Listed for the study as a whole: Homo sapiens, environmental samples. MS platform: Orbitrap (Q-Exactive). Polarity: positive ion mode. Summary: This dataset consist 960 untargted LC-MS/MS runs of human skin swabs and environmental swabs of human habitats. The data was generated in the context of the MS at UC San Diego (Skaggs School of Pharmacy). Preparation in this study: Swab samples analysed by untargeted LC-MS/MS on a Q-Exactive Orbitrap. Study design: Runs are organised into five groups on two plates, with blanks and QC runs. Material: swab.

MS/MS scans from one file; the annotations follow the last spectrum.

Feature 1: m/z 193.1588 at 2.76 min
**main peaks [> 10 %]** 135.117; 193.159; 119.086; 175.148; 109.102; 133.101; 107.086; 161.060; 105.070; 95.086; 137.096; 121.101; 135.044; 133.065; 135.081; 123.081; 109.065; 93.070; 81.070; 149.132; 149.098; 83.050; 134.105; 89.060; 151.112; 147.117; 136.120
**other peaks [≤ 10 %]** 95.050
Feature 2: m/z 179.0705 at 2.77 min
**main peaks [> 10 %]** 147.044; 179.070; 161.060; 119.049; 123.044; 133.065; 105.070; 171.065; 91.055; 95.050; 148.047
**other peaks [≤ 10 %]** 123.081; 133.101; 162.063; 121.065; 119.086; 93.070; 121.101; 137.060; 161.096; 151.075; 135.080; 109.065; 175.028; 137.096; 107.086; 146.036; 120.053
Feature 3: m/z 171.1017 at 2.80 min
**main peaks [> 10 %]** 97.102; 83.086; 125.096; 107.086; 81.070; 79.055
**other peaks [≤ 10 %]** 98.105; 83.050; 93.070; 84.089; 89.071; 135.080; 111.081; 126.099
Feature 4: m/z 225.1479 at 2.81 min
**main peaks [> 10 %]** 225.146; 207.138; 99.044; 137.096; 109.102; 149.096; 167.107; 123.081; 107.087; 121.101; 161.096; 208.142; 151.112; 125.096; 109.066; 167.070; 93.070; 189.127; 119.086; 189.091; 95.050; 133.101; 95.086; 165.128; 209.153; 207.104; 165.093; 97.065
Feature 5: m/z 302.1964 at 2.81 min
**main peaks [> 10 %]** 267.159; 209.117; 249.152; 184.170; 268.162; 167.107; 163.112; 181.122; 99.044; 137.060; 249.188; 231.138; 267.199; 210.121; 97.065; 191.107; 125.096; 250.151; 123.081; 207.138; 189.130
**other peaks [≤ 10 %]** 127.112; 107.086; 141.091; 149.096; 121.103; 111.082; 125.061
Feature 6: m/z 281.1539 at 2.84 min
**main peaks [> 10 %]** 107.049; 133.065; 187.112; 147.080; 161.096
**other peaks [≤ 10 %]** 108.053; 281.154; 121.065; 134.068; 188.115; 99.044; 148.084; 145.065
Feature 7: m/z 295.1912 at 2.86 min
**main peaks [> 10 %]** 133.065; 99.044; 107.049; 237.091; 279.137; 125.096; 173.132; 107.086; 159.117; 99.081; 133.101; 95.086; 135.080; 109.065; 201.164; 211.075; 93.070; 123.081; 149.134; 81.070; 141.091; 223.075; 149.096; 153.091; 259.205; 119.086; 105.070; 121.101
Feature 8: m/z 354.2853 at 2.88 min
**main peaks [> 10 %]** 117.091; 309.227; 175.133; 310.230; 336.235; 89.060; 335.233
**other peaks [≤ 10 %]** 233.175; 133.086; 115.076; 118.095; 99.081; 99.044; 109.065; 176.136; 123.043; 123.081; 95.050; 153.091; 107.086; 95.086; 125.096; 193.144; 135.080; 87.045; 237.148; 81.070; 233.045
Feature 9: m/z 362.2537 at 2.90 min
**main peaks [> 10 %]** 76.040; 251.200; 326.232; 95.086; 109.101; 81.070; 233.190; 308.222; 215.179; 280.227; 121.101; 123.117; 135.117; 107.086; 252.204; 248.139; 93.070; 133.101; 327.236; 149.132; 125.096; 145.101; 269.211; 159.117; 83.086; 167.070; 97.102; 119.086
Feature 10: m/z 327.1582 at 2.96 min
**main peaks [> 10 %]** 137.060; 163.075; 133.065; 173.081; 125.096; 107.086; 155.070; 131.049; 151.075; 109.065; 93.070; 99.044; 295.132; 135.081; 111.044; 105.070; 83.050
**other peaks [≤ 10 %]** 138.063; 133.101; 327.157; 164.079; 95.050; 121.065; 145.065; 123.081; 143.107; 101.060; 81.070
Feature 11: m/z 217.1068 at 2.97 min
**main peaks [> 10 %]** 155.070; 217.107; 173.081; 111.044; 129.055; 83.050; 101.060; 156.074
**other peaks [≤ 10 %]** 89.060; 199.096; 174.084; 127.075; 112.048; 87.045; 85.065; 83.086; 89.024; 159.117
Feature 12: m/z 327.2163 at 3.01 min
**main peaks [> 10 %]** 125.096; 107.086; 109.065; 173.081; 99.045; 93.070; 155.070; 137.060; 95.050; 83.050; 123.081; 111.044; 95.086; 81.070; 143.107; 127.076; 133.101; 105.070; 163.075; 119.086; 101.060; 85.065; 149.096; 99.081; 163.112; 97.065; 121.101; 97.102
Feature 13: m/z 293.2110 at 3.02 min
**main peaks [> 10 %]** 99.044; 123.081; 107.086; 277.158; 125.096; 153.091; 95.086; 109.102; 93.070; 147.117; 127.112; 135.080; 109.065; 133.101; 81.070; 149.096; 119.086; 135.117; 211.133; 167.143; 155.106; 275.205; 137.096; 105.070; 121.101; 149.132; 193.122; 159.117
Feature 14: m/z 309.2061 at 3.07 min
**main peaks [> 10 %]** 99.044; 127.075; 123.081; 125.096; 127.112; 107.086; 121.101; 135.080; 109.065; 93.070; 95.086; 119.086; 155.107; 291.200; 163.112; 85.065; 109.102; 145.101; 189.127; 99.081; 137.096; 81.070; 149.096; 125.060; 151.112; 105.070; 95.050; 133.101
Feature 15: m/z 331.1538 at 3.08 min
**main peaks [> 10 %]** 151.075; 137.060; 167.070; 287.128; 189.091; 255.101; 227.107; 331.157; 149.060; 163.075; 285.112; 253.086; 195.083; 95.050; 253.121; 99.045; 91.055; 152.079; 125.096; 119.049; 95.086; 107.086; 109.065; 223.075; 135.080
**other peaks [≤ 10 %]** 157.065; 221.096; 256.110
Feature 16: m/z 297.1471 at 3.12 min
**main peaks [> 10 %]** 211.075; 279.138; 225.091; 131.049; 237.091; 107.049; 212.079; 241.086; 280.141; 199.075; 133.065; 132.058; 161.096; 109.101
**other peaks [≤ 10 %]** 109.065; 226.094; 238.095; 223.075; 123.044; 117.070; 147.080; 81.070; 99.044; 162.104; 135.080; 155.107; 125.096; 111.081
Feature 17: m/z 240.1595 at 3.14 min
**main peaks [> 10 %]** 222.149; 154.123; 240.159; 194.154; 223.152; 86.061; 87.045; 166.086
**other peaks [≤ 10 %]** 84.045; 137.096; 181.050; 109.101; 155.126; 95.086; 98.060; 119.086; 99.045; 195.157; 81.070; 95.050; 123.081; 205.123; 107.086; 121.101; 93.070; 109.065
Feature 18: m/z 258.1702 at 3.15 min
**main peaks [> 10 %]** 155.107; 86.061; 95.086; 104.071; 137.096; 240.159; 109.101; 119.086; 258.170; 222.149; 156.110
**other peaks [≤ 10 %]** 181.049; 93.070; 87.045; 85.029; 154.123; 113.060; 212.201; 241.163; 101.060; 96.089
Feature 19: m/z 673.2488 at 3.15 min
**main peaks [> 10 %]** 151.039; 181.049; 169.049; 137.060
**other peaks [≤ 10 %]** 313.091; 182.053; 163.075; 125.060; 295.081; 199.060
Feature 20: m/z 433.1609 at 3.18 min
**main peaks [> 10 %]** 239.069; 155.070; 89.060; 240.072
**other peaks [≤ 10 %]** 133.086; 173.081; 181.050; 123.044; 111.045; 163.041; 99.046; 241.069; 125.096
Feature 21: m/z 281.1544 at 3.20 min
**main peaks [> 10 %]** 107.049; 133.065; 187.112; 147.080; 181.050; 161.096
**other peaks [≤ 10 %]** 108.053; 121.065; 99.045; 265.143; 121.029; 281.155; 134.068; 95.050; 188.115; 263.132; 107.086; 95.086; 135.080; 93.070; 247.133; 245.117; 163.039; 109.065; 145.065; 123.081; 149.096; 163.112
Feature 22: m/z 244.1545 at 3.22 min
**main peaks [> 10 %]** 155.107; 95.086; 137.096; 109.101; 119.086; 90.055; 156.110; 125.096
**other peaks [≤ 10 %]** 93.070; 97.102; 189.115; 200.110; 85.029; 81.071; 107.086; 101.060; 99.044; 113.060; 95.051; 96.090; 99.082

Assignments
1 (193.1588): The ion is C13H21O+.
Peak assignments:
81.070 C6H9+
83.050 C5H7O+
93.070 C7H9+
95.050 C6H7O+ (loss of C7H14)
95.086 C7H11+ (loss of C6H10O)
105.070 C8H9+ (loss of C5H12O)
107.086 C8H11+ (loss of C5H10O)
109.065 C7H9O+ (loss of C6H12)
109.102 C8H13+ (loss of C5H8O)
119.086 C9H11+ (loss of C4H10O)
121.101 C9H13+ (loss of C4H8O)
123.081 C8H11O+ (loss of C5H10)
135.081 C9H11O+ (loss of C4H10)
135.117 C10H15+ (loss of C3H6O)
137.096 C9H13O+ (loss of C4H8)
147.117 C11H15+ (loss of C2H6O)
149.132 C11H17+ (loss of C2H4O)
151.112 C10H15O+ (loss of C3H6)
175.148 C13H19+ (loss of H2O)
193.159 precursor
2 (179.0705): Tentative: Coniferyl aldehyde (C10H10O3, [M+H]+), COc1cc(C=CC=O)ccc1O, or a close isomer. Belongs to Benzenoids / Phenols.
Peak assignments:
91.055 C7H7+ (loss of C3H4O3)
93.070 C7H9+ (loss of C3H2O3)
95.050 C6H7O+ (loss of C4H4O2)
105.070 C8H9+ (loss of C2H2O3)
109.065 C7H9O+ (loss of C3H2O2)
119.049 C8H7O+ (loss of C2H4O2)
121.065 C8H9O+ (loss of C2H2O2)
123.044 C7H7O2+ (loss of C3H4O)
123.081 C8H11O+ (loss of C2O2)
133.065 C9H9O+ (loss of CH2O2)
135.080 C9H11O+ (loss of CO2)
137.060 C8H9O2+ (loss of C2H2O)
147.044 C9H7O2+ (loss of CH4O)
151.075 C9H11O2+ (loss of CO)
161.060 C10H9O2+ (loss of H2O)
179.070 precursor
3 (171.1017): The ion is C9H15O3+.
Peak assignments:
79.055 C6H7+ (loss of C3H8O3)
81.070 C6H9+ (loss of C3H6O3)
83.050 C5H7O+ (loss of C4H8O2)
83.086 C6H11+ (loss of C3H4O3)
93.070 C7H9+ (loss of C2H6O3)
97.102 C7H13+ (loss of C2H2O3)
107.086 C8H11+ (loss of CH2O2 + H2O)
125.096 C8H13O+ (loss of CH2O2)
4 (225.1479): Unassigned.
5 (302.1964): The ion is C15H28NO5+.
Peak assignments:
97.065 C6H9O+
99.044 C5H7O2+
107.086 C8H11+
123.081 C8H11O+
125.096 C8H13O+
127.112 C8H15O+
137.060 C8H9O2+
141.091 C8H13O2+
149.096 C10H13O+
163.112 C11H15O+
167.107 C10H15O2+
181.122 C11H17O2+
184.170 C11H22NO+
191.107 C12H15O2+
207.138 C13H19O2+ (loss of C2H9NO3)
209.117 C12H17O3+ (loss of C3H11NO2)
231.138 C15H19O2+ (loss of H9NO3)
267.159 C15H23O4+ (loss of H2O + NH3)
6 (281.1539): The ion is C19H21O2+.
Peak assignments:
99.044 C5H7O2+
107.049 C7H7O+
121.065 C8H9O+
133.065 C9H9O+
147.080 C10H11O+
161.096 C11H13O+
187.112 C13H15O+ (loss of C6H6O)
281.154 precursor
7 (295.1912): Likely formula C17H26O4 ([M+H]+, ion C17H27O4+).
Peak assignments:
81.070 C6H9+
93.070 C7H9+
95.086 C7H11+
99.044 C5H7O2+
99.081 C6H11O+
105.070 C8H9+
107.049 C7H7O+
107.086 C8H11+
109.065 C7H9O+
119.086 C9H11+
121.101 C9H13+
123.081 C8H11O+
125.096 C8H13O+
133.065 C9H9O+
135.080 C9H11O+
141.091 C8H13O2+
149.096 C10H13O+
153.091 C9H13O2+
159.117 C12H15+
173.132 C13H17+
201.164 C15H21+ (loss of C2H6O4)
8 (354.2853): Likely formula C17H36O6 ([M+NH4]+, ion C17H40NO6+).
Peak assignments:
89.060 C4H9O2+
95.050 C6H7O+
99.044 C5H7O2+
99.081 C6H11O+
109.065 C7H9O+
115.076 C6H11O2+
117.091 C6H13O2+
123.043 C7H7O2+
123.081 C8H11O+
175.133 C9H19O3+
309.227 C15H33O6+ (loss of C2H7N)
Possible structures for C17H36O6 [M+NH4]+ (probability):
CCOCC(C)OCC(C)OCC(C)OCC(C)OCC(C)O: 0.17
CCOC(C)COC(C)COC(C)COC(C)COC(C)CO: 0.05
none of these: 0.78
9 (362.2537): Likely formula C18H35NO6 ([M+H]+, ion C18H36NO6+). Class: Carboxylic acids and derivatives.
Peak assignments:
76.040 C2H6NO2+
81.070 C6H9+
83.086 C6H11+
93.070 C7H9+
95.086 C7H11+
97.102 C7H13+
107.086 C8H11+
109.101 C8H13+
119.086 C9H11+
121.101 C9H13+
123.117 C9H15+
125.096 C8H13O+
135.117 C10H15+
145.101 C11H13+
149.132 C11H17+
159.117 C12H15+
167.070 C9H11O3+
215.179 C16H23+
233.190 C16H25O+
251.200 C16H27O2+
269.211 C16H29O3+ (loss of C2H7NO3)
280.227 C17H30NO2+ (loss of CH6O4)
308.222 C18H30NO3+ (loss of 3 H2O)
326.232 C18H32NO4+ (loss of 2 H2O)
Possible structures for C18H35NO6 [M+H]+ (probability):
O=C(O)CNC(=O)CCCCCCCC(O)C(O)CCCCCCO (in silico): 0.16
none of these: 0.84
10 (327.1582): The ion is C20H23O4+.
Peak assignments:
81.070 C6H9+
83.050 C5H7O+
93.070 C7H9+
95.050 C6H7O+
99.044 C5H7O2+
101.060 C5H9O2+
105.070 C8H9+
107.086 C8H11+
109.065 C7H9O+
111.044 C6H7O2+
121.065 C8H9O+
123.081 C8H11O+
125.096 C8H13O+
131.049 C9H7O+
133.065 C9H9O+
135.081 C9H11O+
137.060 C8H9O2+
143.107 C8H15O2+
145.065 C10H9O+
151.075 C9H11O2+
155.070 C8H11O3+
163.075 C10H11O2+
173.081 C8H13O4+
295.132 C19H19O3+ (loss of CH4O)
327.157 precursor
11 (217.1068): The ion is C10H17O5+. Possibly formed in the source.
Peak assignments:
83.050 C5H7O+
89.060 C4H9O2+
101.060 C5H9O2+
111.044 C6H7O2+
127.075 C7H11O2+ (loss of C3H6O3)
129.055 C6H9O3+ (loss of C4H8O2)
155.070 C8H11O3+ (loss of C2H6O2)
173.081 C8H13O4+ (loss of C2H4O)
199.096 C10H15O4+ (loss of H2O)
217.107 precursor
12 (327.2163): Likely formula C18H30O5 ([M+H]+, ion C18H31O5+).
Peak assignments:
81.070 C6H9+
83.050 C5H7O+
85.065 C5H9O+
93.070 C7H9+
95.050 C6H7O+
95.086 C7H11+
97.065 C6H9O+
97.102 C7H13+
99.045 C5H7O2+
99.081 C6H11O+
101.060 C5H9O2+
105.070 C8H9+
107.086 C8H11+
109.065 C7H9O+
111.044 C6H7O2+
119.086 C9H11+
121.101 C9H13+
123.081 C8H11O+
125.096 C8H13O+
127.076 C7H11O2+
137.060 C8H9O2+
143.107 C8H15O2+
149.096 C10H13O+
155.070 C8H11O3+
163.075 C10H11O2+
163.112 C11H15O+
173.081 C8H13O4+
13 (293.2110): The ion is C18H29O3+.
Peak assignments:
81.070 C6H9+
93.070 C7H9+
95.086 C7H11+
99.044 C5H7O2+
105.070 C8H9+
107.086 C8H11+
109.065 C7H9O+
109.102 C8H13+
119.086 C9H11+
121.101 C9H13+
123.081 C8H11O+
125.096 C8H13O+
127.112 C8H15O+
135.080 C9H11O+
135.117 C10H15+
137.096 C9H13O+
147.117 C11H15+
149.096 C10H13O+
149.132 C11H17+
153.091 C9H13O2+
155.106 C9H15O2+
159.117 C12H15+
167.143 C11H19O+
193.122 C12H17O2+
211.133 C12H19O3+ (loss of C6H10)
14 (309.2061): The ion is C18H29O4+.
Peak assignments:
81.070 C6H9+
85.065 C5H9O+
93.070 C7H9+
95.050 C6H7O+
95.086 C7H11+
99.044 C5H7O2+
99.081 C6H11O+
105.070 C8H9+
107.086 C8H11+
109.065 C7H9O+
109.102 C8H13+
119.086 C9H11+
121.101 C9H13+
123.081 C8H11O+
125.060 C7H9O2+
125.096 C8H13O+
127.075 C7H11O2+
127.112 C8H15O+
135.080 C9H11O+
137.096 C9H13O+
145.101 C11H13+
149.096 C10H13O+
151.112 C10H15O+
155.107 C9H15O2+
163.112 C11H15O+
189.127 C13H17O+
15 (331.1538): Likely formula C19H22O5 ([M+H]+, ion C19H23O5+).
Peak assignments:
91.055 C7H7+
95.050 C6H7O+
95.086 C7H11+
99.045 C5H7O2+
107.086 C8H11+
109.065 C7H9O+
119.049 C8H7O+
125.096 C8H13O+
135.080 C9H11O+
137.060 C8H9O2+
149.060 C9H9O2+
151.075 C9H11O2+
157.065 C11H9O+
163.075 C10H11O2+
167.070 C9H11O3+
189.091 C12H13O2+
221.096 C16H13O+
227.107 C15H15O2+
253.086 C16H13O3+ (loss of C3H10O2)
253.121 C17H17O2+ (loss of C2H6O3)
255.101 C16H15O3+ (loss of C3H8O2)
285.112 C17H17O4+ (loss of C2H6O)
287.128 C17H19O4+ (loss of C2H4O)
331.157 precursor
16 (297.1471): Likely formula C19H20O3 ([M+H]+, ion C19H21O3+).
Peak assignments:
81.070 C6H9+
99.044 C5H7O2+
107.049 C7H7O+
109.065 C7H9O+
109.101 C8H13+
111.081 C7H11O+
117.070 C9H9+
123.044 C7H7O2+
125.096 C8H13O+
131.049 C9H7O+
132.058 C9H8O+•
133.065 C9H9O+
135.080 C9H11O+
147.080 C10H11O+
155.107 C9H15O2+
161.096 C11H13O+
199.075 C13H11O2+ (loss of C6H10O)
211.075 C14H11O2+ (loss of C5H10O)
223.075 C15H11O2+ (loss of C4H10O)
225.091 C15H13O2+ (loss of C4H8O)
237.091 C16H13O2+ (loss of C3H8O)
241.086 C15H13O3+ (loss of C4H8)
279.138 C19H19O2+ (loss of H2O)
Possible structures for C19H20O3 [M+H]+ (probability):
Acerogenin L, O=C1CCCCc2ccc(cc2)Oc2cc(ccc2O)CC1: 0.06
Oc1ccc2cc1Oc1ccc(cc1)CCC(O)CCC=C2 (in silico): 0.04
none of these: 0.90
17 (240.1595): The ion is C13H22NO3+.
Peak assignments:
81.070 C6H9+
84.045 C4H6NO+
86.061 C4H8NO+
87.045 C4H7O2+
95.050 C6H7O+
95.086 C7H11+
98.060 C5H8NO+
99.045 C5H7O2+
109.101 C8H13+
119.086 C9H11+
137.096 C9H13O+
154.123 C9H16NO+ (loss of C4H6O2)
166.086 C9H12NO2+ (loss of C4H10O)
194.154 C12H20NO+ (loss of CH2O2)
222.149 C13H20NO2+ (loss of H2O)
240.159 precursor
18 (258.1702): Likely formula C13H23NO4 ([M+H]+, ion C13H24NO4+).
Peak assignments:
85.029 C4H5O2+
86.061 C4H8NO+
87.045 C4H7O2+
93.070 C7H9+
95.086 C7H11+
104.071 C4H10NO2+
109.101 C8H13+
113.060 C6H9O2+
119.086 C9H11+
137.096 C9H13O+
154.123 C9H16NO+
155.107 C9H15O2+
222.149 C13H20NO2+ (loss of 2 H2O)
240.159 C13H22NO3+ (loss of H2O)
258.170 precursor
19 (673.2488): The ion is C34H41O14+.
Peak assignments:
137.060 C8H9O2+
151.039 C8H7O3+
163.075 C10H11O2+
169.049 C8H9O4+
181.049 C9H9O4+
313.091 C14H17O8+
20 (433.1609): No confident match or formula.
21 (281.1544): The ion is C19H21O2+.
Peak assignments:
93.070 C7H9+
95.050 C6H7O+
95.086 C7H11+
99.045 C5H7O2+
107.049 C7H7O+
107.086 C8H11+
121.029 C7H5O2+
121.065 C8H9O+
133.065 C9H9O+
135.080 C9H11O+
147.080 C10H11O+
161.096 C11H13O+
187.112 C13H15O+ (loss of C6H6O)
281.155 precursor
22 (244.1545): The ion is C12H22NO4+.
Peak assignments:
81.071 C6H9+
85.029 C4H5O2+
90.055 C3H8NO2+
93.070 C7H9+
95.086 C7H11+
97.102 C7H13+
99.044 C5H7O2+
101.060 C5H9O2+
107.086 C8H11+
109.101 C8H13+
113.060 C6H9O2+
119.086 C9H11+
125.096 C8H13O+
137.096 C9H13O+
155.107 C9H15O2+ (loss of C3H7NO2)
